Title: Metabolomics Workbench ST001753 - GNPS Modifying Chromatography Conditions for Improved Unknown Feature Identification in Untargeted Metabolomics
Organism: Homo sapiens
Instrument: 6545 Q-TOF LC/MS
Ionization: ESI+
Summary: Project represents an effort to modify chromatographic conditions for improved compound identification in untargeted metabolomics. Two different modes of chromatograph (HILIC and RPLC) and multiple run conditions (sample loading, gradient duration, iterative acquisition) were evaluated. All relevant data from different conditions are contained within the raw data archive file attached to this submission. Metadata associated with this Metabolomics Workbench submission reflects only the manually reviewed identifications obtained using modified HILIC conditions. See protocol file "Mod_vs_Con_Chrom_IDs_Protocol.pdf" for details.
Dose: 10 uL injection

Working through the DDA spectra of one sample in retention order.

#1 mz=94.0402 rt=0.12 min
- Dominant, >50%: 67.0298 [C3H3N2+ (HCN lost)]; 94.0402 [precursor]
- Major, 20-50%: 40.0183 [C2H2N+ (C2H2N2 lost)]
- Minor, 5-20%: 66.0199; 78.0416
- Trace, <5%: 51.0210
Best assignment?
Ion C4H4N3+, likely [M+H]+ of C4H3N3; structure open.
Candidates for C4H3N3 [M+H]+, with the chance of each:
- 2-(cyanomethylideneamino)acetonitrile, N#CC=NCC#N: 0.04
- 1H-imidazole-5-carbonitrile, N#Cc1cnc[nH]1: 0.04
- 2-(aminomethylidene)propanedinitrile, N#CC(C#N)=CN: 0.03
- none of these: 0.89

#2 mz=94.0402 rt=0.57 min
- Dominant, >50%: 67.0290 [C3H3N2+ (HCN lost)]
- Major, 20-50%: 52.0180 [C3H2N+ (CH2N2 lost)]; 94.0398 [precursor]
- Minor, 5-20%: 40.0184 [C2H2N+ (C2H2N2 lost)]
Best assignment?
Ion C4H4N3+, likely [M+H]+ of C4H3N3; structure open.
Candidates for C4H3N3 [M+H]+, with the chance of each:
- 1H-imidazole-5-carbonitrile, N#Cc1cnc[nH]1: 0.08
- 2-(aminomethylidene)propanedinitrile, N#CC(C#N)=CN: 0.07
- none of these: 0.85

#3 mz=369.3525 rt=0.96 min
- Dominant, >50%: 147.1168 [C11H15+]; 161.1323 [C12H17+]; 369.3517 [precursor]
- Major, 20-50%: 81.0699 [C6H9+]; 95.0856 [C7H11+]; 109.1010 [C8H13+]; 135.1165 [C10H15+]; 175.1480 [C13H19+]
- Minor, 5-20%: 57.0700 [C4H9+]; 69.0700 [C5H9+]; 71.0857 [C5H11+]; 83.0856 [C6H11+]; 93.0697 [C7H9+]; 97.1012 [C7H13+]; 105.0697 [C8H9+]; 107.0851 [C8H11+]; 111.1166 [C8H15+]; 119.0848 [C9H11+]; 121.1012 [C9H13+]; 123.1166 [C9H15+]; 133.1010 [C10H13+]; 137.1316 [C10H17+]; 149.1323 [C11H17+]; 163.1476 [C12H19+]; 189.1641 [C14H21+]; 193.1953 [C14H25+]; 203.1795 [C15H23+]; 215.1788 [C16H23+]; 219.2108 [C16H27+]; 229.1950 [C17H25+]; 233.2261 [C17H29+]; 243.2107 [C18H27+]; 257.2270 [C19H29+]; 259.2415 [C19H31+]; 273.2577 [C20H33+ (C7H12 lost)]; 287.2729 [C21H35+ (C6H10 lost)]
What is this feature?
Composition C27H45+; not identified further. Likely class: Steroids and steroid derivatives.

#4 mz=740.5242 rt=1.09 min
- Dominant, >50%: 599.5017 [C39H67O4+]
- Major, 20-50%: 184.0739 [C5H15NO4P+]
- Minor, 5-20%: 313.2731 [C19H37O3+]; 600.5048
- Trace, <5%: 123.1186; 124.0140; 157.1002; 174.0265; 213.1245; 239.2377 [C16H31O+]; 306.2783; 362.2729; 363.2900; 405.6955
Which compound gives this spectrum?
Composition C41H75NO8P+; not identified further.

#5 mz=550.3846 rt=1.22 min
- Dominant, >50%: 104.1068 [C5H14NO+]; 184.0729 [C5H15NO4P+]; 550.3839 [precursor]
- Major, 20-50%: 45.0436; 59.0483 [C3H7O+]; 177.1096; 284.1041 [C13H19NO4P+]; 532.3865
- Minor, 5-20%: 44.0496 [C2H6N+]; 86.0983; 97.0644 [C6H9O+]; 107.0681; 140.1030; 266.0951; 348.3008; 455.3436; 491.0783; 515.4028; 532.4333; 532.5559; 533.2884
- Trace, <5%: 266.2360; 400.9769
What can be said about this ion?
Level 3: LPC 20:1 | C28H56NO7P | [M+H]+.

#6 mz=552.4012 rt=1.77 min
- Dominant, >50%: 104.1055; 494.3213 [C24H49NO7P+ (C4H10 lost)]; 552.4006 [precursor]
- Major, 20-50%: 45.0466; 114.0612; 147.1150; 184.0722 [C5H15NO4P+]; 205.1531; 249.1638 [C19H21+]; 392.2790; 452.2334; 489.4048; 493.1859; 534.3929 [C28H57NO6P+ (H2O lost)]
- Minor, 5-20%: 313.1629; 524.0836; 534.3289
- Trace, <5%: 45.0718; 249.2289
Identity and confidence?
Lipid: LPC 20:0 (C28H58NO7P, [M+H]+).

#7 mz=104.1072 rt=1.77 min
- Dominant, >50%: 45.0340 [C2H5O+ (C3H9N lost)]; 60.0808 [C3H10N+ protonated trimethylamine]
- Major, 20-50%: 104.1071 [precursor]
- Minor, 5-20%: 44.0499 [C2H6N+ (C3H8O lost)]; 45.0580; 55.9346; 58.0652 [C3H8N+ dimethyliminium]
- Trace, <5%: 60.9919; 77.0369
Annotation?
Putatively Choline (C5H14NO, [M]+): C[N+](C)(C)CCO May be an in-source fragment of 6.

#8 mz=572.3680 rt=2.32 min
- Dominant, >50%: 104.1076 [C5H14NO+]; 184.0737 [C5H15NO4P+]
- Major, 20-50%: 572.3719 [precursor]
- Minor, 5-20%: 60.0818 [C3H10N+]; 106.1106; 185.0727; 387.2660 [C21H40O4P+]; 403.0605; 554.3633 [C30H53NO6P+ (H2O lost)]
- Trace, <5%: 86.0954; 239.1449; 372.2263; 373.2357; 492.1596; 555.3380
What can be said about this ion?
Lipid: LPC 22:4 (C30H54NO7P, [M+H]+).

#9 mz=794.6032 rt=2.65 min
- Dominant, >50%: 184.0730 [C5H15NO4P+]; 794.6030 [precursor]
- Minor, 5-20%: 86.0604 [C4H8NO+]
- Trace, <5%: 185.0749
Annotation?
Lipid: PC O-38:5 (C46H84NO7P, [M+H]+).

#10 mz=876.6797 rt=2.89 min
- Dominant, >50%: 876.6829 [precursor]
- Major, 20-50%: 184.0724 [C5H15NO4P+]
- Minor, 5-20%: 603.5262
- Trace, <5%: 86.0546; 185.0479; 441.0882; 457.0120; 759.5301; 761.5821 [C46H82O6P+]; 762.5837 [C45H81NO6P+]; 763.5998 [C46H84O6P+]; 797.4948; 808.5807; 819.5936; 848.9252; 848.9680; 858.6096
What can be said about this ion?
ether phosphatidylcholine; PC O-44:6; C52H94NO7P; [M+H]+.

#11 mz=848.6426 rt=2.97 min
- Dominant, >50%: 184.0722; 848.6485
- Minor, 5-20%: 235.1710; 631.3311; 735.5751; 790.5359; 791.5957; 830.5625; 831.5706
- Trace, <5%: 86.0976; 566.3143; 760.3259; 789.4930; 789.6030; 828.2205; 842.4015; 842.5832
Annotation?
No confident match or formula.

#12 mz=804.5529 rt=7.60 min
- Dominant, >50%: 184.0727 [C5H15NO4P+]; 804.5551 [precursor]
- Major, 20-50%: 185.0759
- Minor, 5-20%: 134.0862; 186.0756; 651.1122; 746.4778 [C42H69NO8P+ (C4H10 lost)]
- Trace, <5%: 185.8633; 415.1590; 546.3582 [C28H53NO7P+]; 556.3081; 621.4624; 672.6580; 675.5502; 724.3619; 764.0977; 786.5783; 786.6041
What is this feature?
Fragments are those of a phosphatidylcholine. Mass fits PC 38:7, C46H78NO8P, as [M+H]+.

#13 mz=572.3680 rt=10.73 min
- Dominant, >50%: 184.0732 [C5H15NO4P+]; 572.3688 [precursor]
- Minor, 5-20%: 60.0817 [C3H10N+]; 71.0735; 104.1078 [C5H14NO+]; 114.8926; 124.9959; 262.7569; 264.7591; 336.6846; 372.2238; 442.2493; 513.1929; 554.3630 [C30H53NO6P+ (H2O lost)]
- Trace, <5%: 86.0946; 185.0721; 186.0762; 514.1949; 514.2339; 555.3733
Identity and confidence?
Fragments are those of a lysophosphatidylcholine. Mass fits LPC 22:4, C30H54NO7P, as [M+H]+.

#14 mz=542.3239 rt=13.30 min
- Dominant, >50%: 104.1072 [C5H14NO+]; 184.0714 [C9H12O4+•]; 542.3157
- Major, 20-50%: 133.0845; 185.0727; 253.1439 [C14H21O4+]; 348.2845; 479.3698
- Minor, 5-20%: 86.0961 [C5H12N+]; 356.1696; 391.3192 [C25H43O3+]; 524.2985
- Trace, <5%: 253.1932
Best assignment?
[M+H]+ of LPC 20:5, C28H48NO7P (rule-based lipid annotation).

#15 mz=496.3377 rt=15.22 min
- Dominant, >50%: 104.1069 [C5H14NO+]; 184.0724 [C5H15NO4P+]
- Major, 20-50%: 89.0593; 133.0845; 496.3398 [precursor]
- Minor, 5-20%: 43.0542 [C3H7+]; 45.0326 [C2H5O+]; 59.0593; 73.0620; 177.1093; 185.0745; 193.1551; 277.2115; 283.1757; 302.1838; 320.1308; 335.1801
- Trace, <5%: 72.0520; 131.0685; 156.0398; 195.1206; 239.1437; 283.2632; 313.2774; 379.6987; 478.3429
Best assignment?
Fragments are those of a lysophosphatidylcholine. Mass fits LPC 16:0, C24H50NO7P, as [M+H]+.

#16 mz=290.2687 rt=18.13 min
- Dominant, >50%: 88.0758 [C4H10NO+]; 242.2486 [C15H32NO+ (CH4O2 lost)]
- Major, 20-50%: 56.0486 [C3H6N+]; 57.0686 [C4H9+]; 59.0729; 85.0267; 118.0866 [C5H12NO2+]; 290.2685 [precursor]
- Minor, 5-20%: 74.0590 [C3H8NO+]; 99.0416; 101.1116; 152.0670; 213.0720; 216.9793; 272.2578 [C16H34NO2+ (H2O lost)]
What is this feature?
Composition C16H36NO3+; not identified further. Likely class: Organonitrogen compounds.
Candidates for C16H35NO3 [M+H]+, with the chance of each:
- N,N-bis(2-hydroxyethyl)dodecan-1-amine oxide, CCCCCCCCCCCC[N+]([O-])(CCO)CCO: 0.52
- none of these: 0.48

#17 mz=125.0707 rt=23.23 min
- Dominant, >50%: 84.0442 [C4H6NO+ (C2H3N lost)]
- Major, 20-50%: 42.0340 [C2H4N+ (C4H5NO lost)]; 82.0273
- Minor, 5-20%: 55.0193; 55.0533 [C4H7+ (C2H2N2O lost)]; 108.0457
- Trace, <5%: 42.0597
Best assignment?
Composition C6H9N2O+; not identified further. Likely class: Diazines.

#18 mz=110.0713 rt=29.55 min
- Dominant, >50%: 56.0491 [C3H6N+ (C2H2N2 lost)]; 83.0608 [C4H7N2+ (HCN lost)]; 93.0438 [C5H5N2+ (NH3 lost)]
- Major, 20-50%: 66.0331 [C4H4N+ (CH4N2 lost)]; 108.0816
- Minor, 5-20%: 81.0430; 82.0504; 82.0705; 110.0712 [precursor]
- Trace, <5%: 56.0769
What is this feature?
Ion C5H8N3+, likely [M+H]+ of C5H7N3; structure open.
Candidates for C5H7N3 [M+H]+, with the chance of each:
- 2-(1H-imidazol-5-yl)ethenamine, NC=Cc1cnc[nH]1: 0.06
- 3,4-diaminopyridine, N=c1cc[nH]cc1N: 0.04
- none of these: 0.90
